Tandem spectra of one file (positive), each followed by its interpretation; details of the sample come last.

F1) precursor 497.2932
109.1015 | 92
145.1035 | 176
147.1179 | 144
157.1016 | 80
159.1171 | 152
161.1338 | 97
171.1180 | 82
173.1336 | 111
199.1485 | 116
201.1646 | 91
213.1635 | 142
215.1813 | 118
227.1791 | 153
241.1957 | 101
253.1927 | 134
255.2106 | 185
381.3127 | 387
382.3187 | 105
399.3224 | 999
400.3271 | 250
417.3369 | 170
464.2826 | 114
Ion formula C27H45O6S+; adduct and structure open. Confidence 1.00. RT = 4.8 min.
Assigned peaks: 109.1015: C8H13+; 145.1035: C8H17S+; 147.1179: C11H15+; 157.1016: C12H13+; 159.1171: C12H15+; 161.1338: C12H17+; 171.1180: C13H15+; 173.1336: C13H17+; 199.1485: C15H19+; 201.1646: C15H21+; 213.1635: C16H21+; 215.1813: C13H27S+; 227.1791: C17H23+; 241.1957: C18H25+; 253.1927: C19H25+; 255.2106: C19H27+; 399.3224: C27H43O2+ (loss of H2O4S); 417.3369: C27H45O3+ (loss of SO3)

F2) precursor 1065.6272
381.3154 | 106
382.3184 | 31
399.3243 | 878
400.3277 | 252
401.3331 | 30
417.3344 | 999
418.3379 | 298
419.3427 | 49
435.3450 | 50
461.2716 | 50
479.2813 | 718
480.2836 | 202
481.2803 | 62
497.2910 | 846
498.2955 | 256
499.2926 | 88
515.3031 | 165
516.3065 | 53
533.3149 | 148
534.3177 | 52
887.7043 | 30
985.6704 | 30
Ion formula C54H97O16S2+; adduct and structure open. Class: Steroids and steroid derivatives. Confidence 1.00. RT = 4.8 min.
Assigned peaks: 399.3243: C27H43O2+; 417.3344: C27H45O3+; 435.3450: C27H47O4+
Ranked candidates for C27H48O8S [2M+H]+: 0.24 5b-Cyprinol sulfate, CC(CCCC(CO)COS(=O)(=O)O)C1CCC2C3C(O)CC4CC(O)CCC4(C)C3CC(O)C12C; 0.07 CC(CCCC(CO)COS(=O)(=O)O)C1CCC2C3C(O)CC4CC(O)CCC4(C)C3C(O)CC12C; 0.03 CC(CCCC(C)(O)COS(=O)(=O)O)C1CCC2C3C(O)CC4CC(O)CCC4(C)C3CC(O)C12C; 0.66 something else

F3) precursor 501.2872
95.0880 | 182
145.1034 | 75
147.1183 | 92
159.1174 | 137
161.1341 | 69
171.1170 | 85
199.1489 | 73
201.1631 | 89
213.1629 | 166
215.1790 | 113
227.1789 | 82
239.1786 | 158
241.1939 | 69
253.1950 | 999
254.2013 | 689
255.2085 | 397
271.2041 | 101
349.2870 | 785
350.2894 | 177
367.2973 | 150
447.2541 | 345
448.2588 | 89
Level 3: related to the [M+H-H2O]+ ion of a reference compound, CC(CCC(O)CCO)C1CCC2C3C(O)CC4CC(O)CCC4(C)C3CC(O)C12C, with +O3S (+79.9568 Da). That gives C26H45O7S+. The link is tentative. RT = 4.9 min.
Assigned peaks: 145.1034: C8H17S+; 159.1174: C12H15+; 161.1341: C9H21S+; 171.1170: C13H15+; 199.1489: C15H19+; 201.1631: C15H21+; 213.1629: C16H21+; 215.1790: C16H23+; 227.1789: C17H23+; 239.1786: C18H23+; 241.1939: C18H25+; 253.1950: C19H25+; 255.2085: C19H27+; 271.2041: C19H27O+; 447.2541: C26H39O4S+ (loss of 3 H2O)

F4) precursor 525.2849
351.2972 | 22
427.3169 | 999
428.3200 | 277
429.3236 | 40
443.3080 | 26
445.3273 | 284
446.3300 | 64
Likely formula C26H46O7S ([M+Na]+, ion C26H46NaO7S+). Class: Steroids and steroid derivatives. Confidence 0.97. RT = 5.0 min.
Assigned peaks: 427.3169: C26H44NaO3+ (loss of H2O4S); 445.3273: C26H46NaO4+ (loss of SO3)

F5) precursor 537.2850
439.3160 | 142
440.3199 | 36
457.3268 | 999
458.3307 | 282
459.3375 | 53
Likely formula C27H46O7S ([M+Na]+, ion C27H46NaO7S+). Confidence 0.99. RT = 5.1 min.
Assigned peaks: 439.3160: C27H44NaO3+ (loss of H2O4S); 457.3268: C27H46NaO4+ (loss of SO3)

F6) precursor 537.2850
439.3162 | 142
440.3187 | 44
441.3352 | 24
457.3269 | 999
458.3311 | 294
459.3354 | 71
Likely formula C27H46O7S ([M+Na]+, ion C27H46NaO7S+). Confidence 0.99. RT = 5.1 min.
Assigned peaks: 439.3162: C27H44NaO3+ (loss of H2O4S); 457.3269: C27H46NaO4+ (loss of SO3)

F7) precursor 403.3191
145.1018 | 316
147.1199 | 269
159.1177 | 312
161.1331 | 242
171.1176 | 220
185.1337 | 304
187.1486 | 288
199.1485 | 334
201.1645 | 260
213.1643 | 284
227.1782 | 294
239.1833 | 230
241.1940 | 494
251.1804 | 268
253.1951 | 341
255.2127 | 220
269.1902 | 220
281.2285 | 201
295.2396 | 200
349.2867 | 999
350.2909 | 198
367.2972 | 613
Ion formula C26H43O3+; adduct and structure open. Class: Steroids and steroid derivatives. Confidence 1.00. RT = 5.8 min.
Assigned peaks: 145.1018: C11H13+; 159.1177: C12H15+; 161.1331: C12H17+; 171.1176: C13H15+; 185.1337: C14H17+; 187.1486: C14H19+; 199.1485: C15H19+; 201.1645: C15H21+; 213.1643: C16H21+; 227.1782: C17H23+; 241.1940: C18H25+; 255.2127: C19H27+; 349.2867: C26H37+ (loss of 3 H2O); 367.2972: C26H39O+ (loss of 2 H2O)

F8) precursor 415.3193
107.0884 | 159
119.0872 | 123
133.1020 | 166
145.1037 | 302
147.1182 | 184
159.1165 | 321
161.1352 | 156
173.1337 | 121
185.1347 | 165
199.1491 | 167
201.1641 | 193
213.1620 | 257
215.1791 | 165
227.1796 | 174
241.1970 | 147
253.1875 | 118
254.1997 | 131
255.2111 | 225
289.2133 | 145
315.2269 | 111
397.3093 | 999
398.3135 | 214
Ion formula C27H43O3+; adduct and structure open. Confidence 1.00. RT = 5.8 min.
Assigned peaks: 133.1020: C10H13+; 159.1165: C12H15+; 173.1337: C13H17+; 199.1491: C15H19+; 201.1641: C15H21+; 213.1620: C16H21+; 215.1791: C16H23+; 227.1796: C17H23+; 241.1970: C18H25+; 255.2111: C19H27+; 289.2133: C19H29O2+; 397.3093: C27H41O2+ (loss of H2O)

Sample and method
Source given for the study: animalia
Instrument: maXis
Preparation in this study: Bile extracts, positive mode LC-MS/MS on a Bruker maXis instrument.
Material: bile
Method: positive mode LC-MS/MS, maXis
Data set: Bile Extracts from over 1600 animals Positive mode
